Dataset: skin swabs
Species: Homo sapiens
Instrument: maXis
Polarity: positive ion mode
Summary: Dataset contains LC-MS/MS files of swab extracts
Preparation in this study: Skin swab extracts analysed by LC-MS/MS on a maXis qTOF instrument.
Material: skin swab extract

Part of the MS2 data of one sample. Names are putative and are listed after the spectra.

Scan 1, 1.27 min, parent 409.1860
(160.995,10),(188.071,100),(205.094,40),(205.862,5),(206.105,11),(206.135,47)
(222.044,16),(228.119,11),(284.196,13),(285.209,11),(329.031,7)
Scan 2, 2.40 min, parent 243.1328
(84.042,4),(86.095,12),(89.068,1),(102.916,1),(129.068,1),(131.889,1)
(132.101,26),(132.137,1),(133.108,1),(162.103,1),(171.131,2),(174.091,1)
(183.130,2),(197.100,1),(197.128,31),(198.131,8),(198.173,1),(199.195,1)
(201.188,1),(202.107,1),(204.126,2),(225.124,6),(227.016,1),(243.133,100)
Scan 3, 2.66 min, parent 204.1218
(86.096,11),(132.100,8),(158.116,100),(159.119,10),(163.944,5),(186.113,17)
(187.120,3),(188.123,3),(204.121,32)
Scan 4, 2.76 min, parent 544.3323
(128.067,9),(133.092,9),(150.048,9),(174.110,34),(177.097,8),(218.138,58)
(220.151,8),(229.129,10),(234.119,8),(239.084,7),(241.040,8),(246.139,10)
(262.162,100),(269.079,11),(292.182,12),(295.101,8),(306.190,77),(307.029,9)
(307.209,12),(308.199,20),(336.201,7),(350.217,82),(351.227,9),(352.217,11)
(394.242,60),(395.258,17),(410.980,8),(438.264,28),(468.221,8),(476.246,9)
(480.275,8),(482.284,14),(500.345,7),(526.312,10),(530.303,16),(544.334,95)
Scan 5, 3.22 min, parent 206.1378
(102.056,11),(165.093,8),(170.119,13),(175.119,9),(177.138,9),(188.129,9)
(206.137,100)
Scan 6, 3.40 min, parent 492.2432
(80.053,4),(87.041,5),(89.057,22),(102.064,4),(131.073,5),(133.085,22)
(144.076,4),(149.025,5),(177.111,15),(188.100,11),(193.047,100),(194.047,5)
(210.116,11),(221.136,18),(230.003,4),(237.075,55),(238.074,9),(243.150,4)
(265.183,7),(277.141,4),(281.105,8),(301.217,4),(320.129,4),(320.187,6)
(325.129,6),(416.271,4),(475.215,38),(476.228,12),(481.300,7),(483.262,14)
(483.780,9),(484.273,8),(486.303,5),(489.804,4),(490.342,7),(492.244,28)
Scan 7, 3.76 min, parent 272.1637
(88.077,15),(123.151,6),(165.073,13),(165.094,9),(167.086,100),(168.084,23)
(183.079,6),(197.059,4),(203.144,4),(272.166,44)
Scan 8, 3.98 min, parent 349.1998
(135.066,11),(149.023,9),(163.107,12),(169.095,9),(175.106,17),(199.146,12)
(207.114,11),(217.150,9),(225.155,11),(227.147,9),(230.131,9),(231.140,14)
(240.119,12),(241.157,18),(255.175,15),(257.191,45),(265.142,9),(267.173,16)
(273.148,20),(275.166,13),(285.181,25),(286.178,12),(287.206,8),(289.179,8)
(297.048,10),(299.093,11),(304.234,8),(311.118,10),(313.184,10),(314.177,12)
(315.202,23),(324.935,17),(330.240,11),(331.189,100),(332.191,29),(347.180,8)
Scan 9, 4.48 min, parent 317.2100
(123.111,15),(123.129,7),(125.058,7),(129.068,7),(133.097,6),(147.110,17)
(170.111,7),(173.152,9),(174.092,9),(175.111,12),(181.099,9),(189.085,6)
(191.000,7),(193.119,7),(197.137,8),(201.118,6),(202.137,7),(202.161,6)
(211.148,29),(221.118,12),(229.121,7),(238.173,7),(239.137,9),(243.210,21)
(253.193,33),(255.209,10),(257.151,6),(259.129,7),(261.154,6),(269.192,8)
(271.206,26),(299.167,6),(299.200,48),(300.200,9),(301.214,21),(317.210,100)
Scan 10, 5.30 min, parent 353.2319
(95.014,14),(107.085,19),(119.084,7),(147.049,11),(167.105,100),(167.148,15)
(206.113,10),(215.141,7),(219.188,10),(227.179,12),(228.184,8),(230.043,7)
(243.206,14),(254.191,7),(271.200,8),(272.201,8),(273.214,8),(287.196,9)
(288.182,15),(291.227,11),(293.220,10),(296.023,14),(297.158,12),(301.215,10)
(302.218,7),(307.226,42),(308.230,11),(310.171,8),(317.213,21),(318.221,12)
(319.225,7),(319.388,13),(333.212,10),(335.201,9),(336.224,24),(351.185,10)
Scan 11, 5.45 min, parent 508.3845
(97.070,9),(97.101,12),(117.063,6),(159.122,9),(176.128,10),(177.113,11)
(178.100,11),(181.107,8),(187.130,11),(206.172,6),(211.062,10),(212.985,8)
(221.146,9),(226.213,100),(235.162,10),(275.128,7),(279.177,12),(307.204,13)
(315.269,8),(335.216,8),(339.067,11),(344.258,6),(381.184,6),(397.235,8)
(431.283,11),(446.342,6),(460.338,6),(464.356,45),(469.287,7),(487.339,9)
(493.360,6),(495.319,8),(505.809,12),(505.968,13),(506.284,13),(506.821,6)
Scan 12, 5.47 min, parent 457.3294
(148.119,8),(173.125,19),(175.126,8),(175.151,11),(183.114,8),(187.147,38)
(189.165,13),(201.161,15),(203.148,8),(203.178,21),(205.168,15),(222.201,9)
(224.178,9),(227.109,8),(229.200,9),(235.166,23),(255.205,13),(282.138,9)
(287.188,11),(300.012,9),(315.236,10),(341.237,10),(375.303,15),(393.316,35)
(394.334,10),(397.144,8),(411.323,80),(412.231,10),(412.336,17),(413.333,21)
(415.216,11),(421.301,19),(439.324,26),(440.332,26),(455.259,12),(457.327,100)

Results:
1 (409.1860): The ion is C22H25N4O4+.
Candidates for C11H12N2O2 [2M+H]+, with the chance of each: Tryptophan, NC(Cc1c[nH]c2ccccc12)C(=O)O, p=0.30; other, p=0.70
Peak formulas, by exact mass: 205.094 = C6H13N4O4+; 188.071 = C11H10NO2+
2 (243.1328): The ion is C11H19N2O4+.
Peak formulas, by exact mass: 243.133 = precursor; 225.124 = C11H17N2O3+; 197.128 = C10H17N2O2+; 132.101 = C6H14NO2+; 86.095 = C5H12N+
3 (204.1218): The ion is C9H18NO4+.
Peak formulas, by exact mass: 204.121 = precursor; 186.113 = C9H16NO3+; 158.116 = C8H16NO2+; 132.100 = C6H14NO2+; 86.096 = C5H12N+
4 (544.3323): The ion is C24H50NO12+. This ion alone may not settle the call.
Peak formulas, by exact mass: 544.334 = precursor; 500.345 = C23H50NO10+; 480.275 = C22H42NO10+; 438.264 = C20H40NO9+; 394.242 = C18H36NO8+; 350.217 = C16H32NO7+; 336.201 = C15H30NO7+; 307.209 = C15H31O6+; 306.190 = C14H28NO6+; 295.101 = C11H19O9+; 269.079 = C16H13O4+; 262.162 = C12H24NO5+; 239.084 = C19H11+; 218.138 = C10H20NO4+
5 (206.1378): Ion C9H20NO4+, likely [M+H]+ of C9H19NO4; structure open.
Candidates for C9H19NO4 [M+H]+, with the chance of each: Dexpanthenol, CC(C)(CO)C(O)C(=O)NCCCO, p=0.08; CC(NCCCCCC(=O)O)C(O)O, p=0.07; CCCC(O)C1NC(CO)C(O)C1O, p=0.06; 6-(2,3-dihydroxypropylamino)hexanoic acid, O=C(O)CCCCCNCC(O)CO, p=0.03; other, p=0.76
Peak formulas, by exact mass: 206.137 = precursor; 188.129 = C9H18NO3+; 170.119 = C9H16NO2+; 102.056 = C4H8NO2+
6 (492.2432): Ion C22H38NO11+, likely [M+NH4]+ of C22H34O11; structure open. Likely class: Benzene and substituted derivatives.
Peak formulas, by exact mass: 492.244 = precursor; 475.215 = C22H35O11+; 301.217 = C20H29O2+; 237.075 = C12H13O5+; 221.136 = C10H21O5+; 193.047 = C10H9O4+; 177.111 = C8H17O4+; 149.025 = C8H5O3+; 133.085 = C6H13O3+
7 (272.1637): [M+H]+ of C17H21NO2: Diphenhydramine-N-oxide, C[N+](C)([O-])CCOC(c1ccccc1)c1ccccc1. Likely class: Benzene and substituted derivatives.
Candidates for C17H21NO2 [M+H]+, with the chance of each: Diphenhydramine-N-oxide, C[N+](C)([O-])CCOC(c1ccccc1)c1ccccc1, p=0.91; other, p=0.09
Peak formulas, by exact mass: 272.166 = precursor; 183.079 = C13H11O+ from *OC(c1ccccc1)c1ccccc1; 167.086 = C13H11+ from *C(c1ccccc1)c1ccccc1; 88.077 = C4H10NO+ from *CC[N+](C)(C)[O-]
8 (349.1998): The ion is C20H29O5+.
Peak formulas, by exact mass: 331.189 = C20H27O4+; 289.179 = C18H25O3+; 275.166 = C17H23O3+; 273.148 = C17H21O3+; 267.173 = C19H23O+; 265.142 = C15H21O4+; 257.191 = C18H25O+; 255.175 = C18H23O+; 241.157 = C17H21O+; 231.140 = C15H19O2+; 199.146 = C15H19+; 149.023 = C8H5O3+; 135.066 = C5H11O4+
9 (317.2100): The ion is C20H29O3+.
Peak formulas, by exact mass: 317.210 = precursor; 299.200 = C20H27O2+; 271.206 = C19H27O+; 269.192 = C19H25O+; 257.151 = C17H21O2+; 255.209 = C19H27+; 253.193 = C19H25+; 243.210 = C18H27+; 229.121 = C15H17O2+; 221.118 = C13H17O3+; 211.148 = C16H19+; 175.111 = C12H15O+; 173.152 = C10H21O2+; 129.068 = C10H9+; 125.058 = C7H9O2+
10 (353.2319): The ion is C20H33O5+.
Peak formulas, by exact mass: 317.213 = C20H29O3+; 307.226 = C19H31O3+; 227.179 = C17H23+; 167.105 = C10H15O2+; 119.084 = C9H11+; 107.085 = C8H11+; 95.014 = C5H3O2+
11 (508.3845): No confident match or formula.
12 (457.3294): The ion is C29H45O4+.
Peak formulas, by exact mass: 457.327 = precursor; 439.324 = C29H43O3+; 411.323 = C28H43O2+; 393.316 = C28H41O+; 375.303 = C28H39+; 227.109 = C15H15O2+; 203.178 = C15H23+; 189.165 = C14H21+; 187.147 = C14H19+
